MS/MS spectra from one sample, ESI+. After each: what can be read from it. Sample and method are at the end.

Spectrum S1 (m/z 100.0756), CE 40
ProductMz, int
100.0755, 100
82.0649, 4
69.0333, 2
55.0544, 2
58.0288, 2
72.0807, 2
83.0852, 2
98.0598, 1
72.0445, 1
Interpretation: The ion is C5H10NO+. tR 7.5 min.
Assigned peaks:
100.0755: C5H10NO+ precursor
82.0649: C5H8N+ loss of H2O
72.0807: C4H10N+ loss of CO
72.0445: C3H6NO+ loss of C2H4
69.0333: C4H5O+ loss of CH5N
58.0288: C2H4NO+ loss of C3H6
55.0544: C4H7+ loss of CH3NO

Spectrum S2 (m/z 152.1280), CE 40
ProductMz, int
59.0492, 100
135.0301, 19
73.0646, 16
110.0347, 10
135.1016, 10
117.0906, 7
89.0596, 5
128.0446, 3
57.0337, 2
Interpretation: C6H18NO3+; most likely C6H14O3 as [M+NH4]+. No structure assigned. Class: Organooxygen compounds. tR 7.5 min.
Candidates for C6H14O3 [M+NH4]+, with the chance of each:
2-(2-Ethoxyethoxy)ethanol, CCOCCOCCO 0.30
Diglyme, COCCOCCOC 0.04
3-(3-hydroxypropoxy)propan-1-ol, OCCCOCCCO 0.04
other 0.62
Assigned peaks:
135.1016: C6H15O3+ loss of NH3
117.0906: C6H13O2+ loss of H2O + NH3
89.0596: C4H9O2+ loss of C2H9NO
73.0646: C4H9O+ loss of C2H9NO2
59.0492: C3H7O+ loss of C3H11NO2

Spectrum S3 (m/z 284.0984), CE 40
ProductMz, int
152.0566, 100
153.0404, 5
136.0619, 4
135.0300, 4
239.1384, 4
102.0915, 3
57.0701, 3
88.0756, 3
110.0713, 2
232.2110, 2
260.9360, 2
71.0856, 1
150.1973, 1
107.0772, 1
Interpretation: C10H14N5O5+; most likely C10H13N5O5 as [M+H]+. No structure assigned. Class: Purine nucleosides. tR 7.5 min.
Candidates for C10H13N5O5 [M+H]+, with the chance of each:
Guanosine, Nc1nc2c(ncn2C2OC(CO)C(O)C2O)c(=O)[nH]1 0.42
other 0.58
Assigned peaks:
153.0404: C5H5N4O2+
152.0566: C5H6N5O+
136.0619: C5H6N5+
135.0300: C5H3N4O+

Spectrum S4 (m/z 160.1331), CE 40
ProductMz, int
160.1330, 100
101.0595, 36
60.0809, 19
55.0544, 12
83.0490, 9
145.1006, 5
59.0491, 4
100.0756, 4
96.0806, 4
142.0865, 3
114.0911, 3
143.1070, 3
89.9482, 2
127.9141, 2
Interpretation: The ion is C8H18NO2+. tR 7.5 min.
Assigned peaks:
160.1330: C8H18NO2+ precursor
143.1070: C8H15O2+ loss of NH3
114.0911: C6H12NO+ loss of C2H6O
101.0595: C5H9O2+ loss of C3H9N
100.0756: C5H10NO+ loss of C3H8O
96.0806: C6H10N+ loss of C2H8O2
83.0490: C5H7O+ loss of C3H11NO
60.0809: C3H10N+
59.0491: C3H7O+
55.0544: C4H7+

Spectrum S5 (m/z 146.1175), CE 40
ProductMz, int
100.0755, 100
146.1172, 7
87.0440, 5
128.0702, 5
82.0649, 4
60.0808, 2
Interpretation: The ion is C7H16NO2+. tR 7.5 min.
Assigned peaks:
146.1172: C7H16NO2+ precursor
100.0755: C5H10NO+ loss of C2H6O
87.0440: C4H7O2+ loss of C3H9N

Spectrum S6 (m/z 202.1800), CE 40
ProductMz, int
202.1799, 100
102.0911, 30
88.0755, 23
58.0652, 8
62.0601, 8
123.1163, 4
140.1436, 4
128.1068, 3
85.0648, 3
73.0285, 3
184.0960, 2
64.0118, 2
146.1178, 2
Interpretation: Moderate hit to 4-Hydroxy-1-(2-hydroxyethyl)-2,2,6,6-tetramethylpiperidine, CC1(C)CC(O)CC(C)(C)N1CCO; C11H23NO2 as [M+H]+. The formula is firmer than the structure. tR 7.5 min.
Assigned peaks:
202.1799: C11H24NO2+ precursor
146.1178: C7H16NO2+ loss of C4H8
128.1068: C7H14NO+ loss of C4H10O
123.1163: C9H15+ loss of C2H9NO2
102.0911: C5H12NO+
88.0755: C4H10NO+
85.0648: C5H9O+
62.0601: C2H8NO+

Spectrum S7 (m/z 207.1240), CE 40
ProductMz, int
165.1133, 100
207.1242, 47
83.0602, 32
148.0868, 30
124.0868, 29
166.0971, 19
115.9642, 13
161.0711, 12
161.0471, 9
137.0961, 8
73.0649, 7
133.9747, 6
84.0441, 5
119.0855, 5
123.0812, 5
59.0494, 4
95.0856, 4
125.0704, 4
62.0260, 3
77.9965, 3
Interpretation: The ion is C10H15N4O+. tR 7.5 min.
Assigned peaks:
207.1242: C10H15N4O+ precursor
166.0971: C8H12N3O+ loss of C2H3N
165.1133: C8H13N4+ loss of C2H2O
161.0711: C9H9N2O+ loss of CH6N2
148.0868: C8H10N3+ loss of C2H5NO
124.0868: C6H10N3+ loss of C4H5NO
123.0812: C8H11O+ loss of C2H4N4
95.0856: C7H11+
84.0441: C4H6NO+
83.0602: C4H7N2+
73.0649: C4H9O+
59.0494: C3H7O+

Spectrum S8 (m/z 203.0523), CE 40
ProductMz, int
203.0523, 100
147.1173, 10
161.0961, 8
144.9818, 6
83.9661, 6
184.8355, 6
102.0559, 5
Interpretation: Unknown. tR 7.5 min.

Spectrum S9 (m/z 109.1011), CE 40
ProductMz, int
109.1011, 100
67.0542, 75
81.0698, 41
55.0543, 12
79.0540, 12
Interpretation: The ion is C8H13+. tR 7.5 min.
Assigned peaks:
109.1011: C8H13+ precursor
81.0698: C6H9+ loss of C2H4
79.0540: C6H7+ loss of C2H6
67.0542: C5H7+ loss of C3H6
55.0543: C4H7+ loss of C4H6

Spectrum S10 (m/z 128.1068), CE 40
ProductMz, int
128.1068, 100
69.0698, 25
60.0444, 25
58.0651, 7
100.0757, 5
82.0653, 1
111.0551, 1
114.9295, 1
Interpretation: The ion is C7H14NO+. tR 7.5 min.
Assigned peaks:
128.1068: C7H14NO+ precursor
100.0757: C5H10NO+ loss of C2H4
82.0653: C5H8N+ loss of C2H6O
69.0698: C5H9+ loss of C2H5NO
60.0444: C2H6NO+ loss of C5H8
58.0651: C3H8N+ loss of C4H6O

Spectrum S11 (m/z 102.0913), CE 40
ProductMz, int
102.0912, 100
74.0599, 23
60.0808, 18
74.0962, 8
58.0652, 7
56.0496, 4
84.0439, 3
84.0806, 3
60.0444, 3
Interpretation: The ion is C5H12NO+. Class: Carboxylic acids and derivatives. May be an in-source fragment. tR 7.5 min.
Assigned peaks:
102.0912: C5H12NO+ precursor
84.0806: C5H10N+ loss of H2O
74.0962: C4H12N+ loss of CO
74.0599: C3H8NO+ loss of C2H4
60.0808: C3H10N+ loss of C2H2O
60.0444: C2H6NO+ loss of C3H6
58.0652: C3H8N+ loss of C2H4O
56.0496: C3H6N+ loss of C2H6O

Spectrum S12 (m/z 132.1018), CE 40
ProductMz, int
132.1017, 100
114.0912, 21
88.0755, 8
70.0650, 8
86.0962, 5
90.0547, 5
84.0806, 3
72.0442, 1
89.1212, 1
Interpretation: Tentative: 4-(2-Hydroxyethyl)morpholine (C6H13NO2, [M+H]+), OCCN1CCOCC1, or a close isomer. tR 7.6 min.
Assigned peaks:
132.1017: C6H14NO2+ precursor
114.0912: C6H12NO+ loss of H2O
88.0755: C4H10NO+ loss of C2H4O
86.0962: C5H12N+ loss of CH2O2
84.0806: C5H10N+ loss of CH4O2
70.0650: C4H8N+ loss of C2H6O2

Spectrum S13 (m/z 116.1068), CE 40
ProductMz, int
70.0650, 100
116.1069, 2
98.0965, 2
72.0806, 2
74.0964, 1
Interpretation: The ion is C6H14NO+. tR 7.6 min.
Assigned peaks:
116.1069: C6H14NO+ precursor
70.0650: C4H8N+ loss of C2H6O

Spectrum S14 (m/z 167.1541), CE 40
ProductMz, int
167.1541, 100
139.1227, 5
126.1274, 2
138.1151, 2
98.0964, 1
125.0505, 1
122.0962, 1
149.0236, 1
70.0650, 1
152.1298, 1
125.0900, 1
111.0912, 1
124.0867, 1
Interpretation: The ion is C10H19N2+. tR 7.6 min.
Assigned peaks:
167.1541: C10H19N2+ precursor
139.1227: C8H15N2+ loss of C2H4
126.1274: C8H16N+ loss of C2H3N
122.0962: C8H12N+ loss of C2H7N
111.0912: C6H11N2+ loss of C4H8
98.0964: C6H12N+ loss of C4H7N
70.0650: C4H8N+ loss of C6H11N

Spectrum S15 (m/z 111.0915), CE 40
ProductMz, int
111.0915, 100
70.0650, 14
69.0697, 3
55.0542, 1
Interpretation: The ion is C6H11N2+. tR 7.6 min.
Assigned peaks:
111.0915: C6H11N2+ precursor
70.0650: C4H8N+ loss of C2H3N
69.0697: C5H9+ loss of CH2N2
55.0542: C4H7+ loss of C2H4N2

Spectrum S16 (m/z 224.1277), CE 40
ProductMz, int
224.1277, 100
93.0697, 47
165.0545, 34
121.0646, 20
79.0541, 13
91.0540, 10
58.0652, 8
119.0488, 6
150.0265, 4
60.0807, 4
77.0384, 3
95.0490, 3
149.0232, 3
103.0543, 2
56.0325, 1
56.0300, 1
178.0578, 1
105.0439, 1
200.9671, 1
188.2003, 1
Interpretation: The ion is C12H18NO3+. tR 7.6 min.
Candidates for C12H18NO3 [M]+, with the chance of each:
tyrosine betaine, C[N+](C)(C)C(Cc1ccc(O)cc1)C(=O)O 0.10
C[N+](C)(C)CC(OC(=O)O)c1ccccc1 (in silico) 0.05
other 0.85
Assigned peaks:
224.1277: C12H18NO3+ precursor
165.0545: C9H9O3+ loss of C3H9N
121.0646: C8H9O+
119.0488: C8H7O+
95.0490: C6H7O+
93.0697: C7H9+
91.0540: C7H7+
79.0541: C6H7+
77.0384: C6H5+
60.0807: C3H10N+
58.0652: C3H8N+

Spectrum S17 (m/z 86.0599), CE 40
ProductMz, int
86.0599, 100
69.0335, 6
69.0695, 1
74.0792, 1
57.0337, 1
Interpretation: The ion is C4H8NO+. tR 7.6 min.
Assigned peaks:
86.0599: C4H8NO+ precursor
69.0335: C4H5O+ loss of NH3
57.0337: C3H5O+ loss of CH3N

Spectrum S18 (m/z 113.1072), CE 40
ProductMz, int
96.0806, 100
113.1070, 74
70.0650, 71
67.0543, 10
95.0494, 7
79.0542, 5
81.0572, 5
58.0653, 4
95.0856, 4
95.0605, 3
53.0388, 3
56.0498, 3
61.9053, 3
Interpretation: The ion is C6H13N2+. tR 7.6 min.
Assigned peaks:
113.1070: C6H13N2+ precursor
96.0806: C6H10N+ loss of NH3
70.0650: C4H8N+ loss of C2H5N
67.0543: C5H7+ loss of CH6N2
58.0653: C3H8N+ loss of C3H5N

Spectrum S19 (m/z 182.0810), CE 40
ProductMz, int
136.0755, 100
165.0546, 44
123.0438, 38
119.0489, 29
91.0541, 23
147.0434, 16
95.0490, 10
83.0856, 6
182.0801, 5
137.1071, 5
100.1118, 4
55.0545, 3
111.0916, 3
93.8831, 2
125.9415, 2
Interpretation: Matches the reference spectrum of Tyrosine. Formula C9H11NO3, ion [M+H]+, structure NC(Cc1ccc(O)cc1)C(=O)O. Class: Organic acids and derivatives / Carboxylic acids and derivatives. tR 7.6 min.
Assigned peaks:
182.0801: C9H12NO3+ precursor
165.0546: C9H9O3+ loss of NH3
147.0434: C9H7O2+ loss of H2O + NH3
136.0755: C8H10NO+ loss of CH2O2
123.0438: C7H7O2+ loss of C2H5NO
119.0489: C8H7O+ loss of CH5NO2
95.0490: C6H7O+ loss of C3H5NO2
91.0541: C7H7+ loss of C2H5NO3

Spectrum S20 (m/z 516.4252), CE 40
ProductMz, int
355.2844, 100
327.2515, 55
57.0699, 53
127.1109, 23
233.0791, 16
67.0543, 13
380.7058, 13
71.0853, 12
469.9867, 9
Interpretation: The ion is C29H58NO6+. Class: Glycerolipids. tR 7.6 min.
Assigned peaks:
355.2844: C21H39O4+
327.2515: C19H35O4+
127.1109: C8H15O+
71.0853: C5H11+
67.0543: C5H7+
57.0699: C4H9+

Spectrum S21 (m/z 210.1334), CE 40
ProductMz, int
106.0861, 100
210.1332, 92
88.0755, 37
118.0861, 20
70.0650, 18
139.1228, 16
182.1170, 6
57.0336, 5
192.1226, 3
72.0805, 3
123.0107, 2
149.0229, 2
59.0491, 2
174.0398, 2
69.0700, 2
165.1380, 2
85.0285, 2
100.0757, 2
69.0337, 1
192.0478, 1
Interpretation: The ion is C8H20NO5+. Class: Organonitrogen compounds. tR 7.6 min.
Assigned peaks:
210.1332: C8H20NO5+ precursor
118.0861: C5H12NO2+ loss of C3H8O3
106.0861: C4H12NO2+
88.0755: C4H10NO+
70.0650: C4H8N+
57.0336: C3H5O+

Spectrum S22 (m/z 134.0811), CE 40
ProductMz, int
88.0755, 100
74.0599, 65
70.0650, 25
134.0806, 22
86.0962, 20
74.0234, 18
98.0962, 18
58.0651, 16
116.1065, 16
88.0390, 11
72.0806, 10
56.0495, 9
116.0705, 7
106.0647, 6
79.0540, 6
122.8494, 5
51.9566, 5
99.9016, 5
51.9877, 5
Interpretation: Level 3: related to the [M+H]+ ion of Bicine, O=C(O)CN(CCO)CCO, with -CH2O (-30.0106 Da). Likely C5H11NO3, observed as [M+H]+. Treat the relationship as a lead only. tR 7.6 min.
Assigned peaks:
134.0806: C5H12NO3+ precursor
116.0705: C5H10NO2+ loss of H2O
88.0755: C4H10NO+ loss of CH2O2
74.0599: C3H8NO+ loss of C2H4O2
72.0806: C4H10N+ loss of CH2O3
70.0650: C4H8N+ loss of CH2O2 + H2O
58.0651: C3H8N+ loss of C2H4O3
56.0495: C3H6N+ loss of C2H6O3

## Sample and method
MS platform: Thermo Q Exactive HF-X Orbitrap
Method: data-dependent MS/MS, positive mode
Run type: pooled QC
Sample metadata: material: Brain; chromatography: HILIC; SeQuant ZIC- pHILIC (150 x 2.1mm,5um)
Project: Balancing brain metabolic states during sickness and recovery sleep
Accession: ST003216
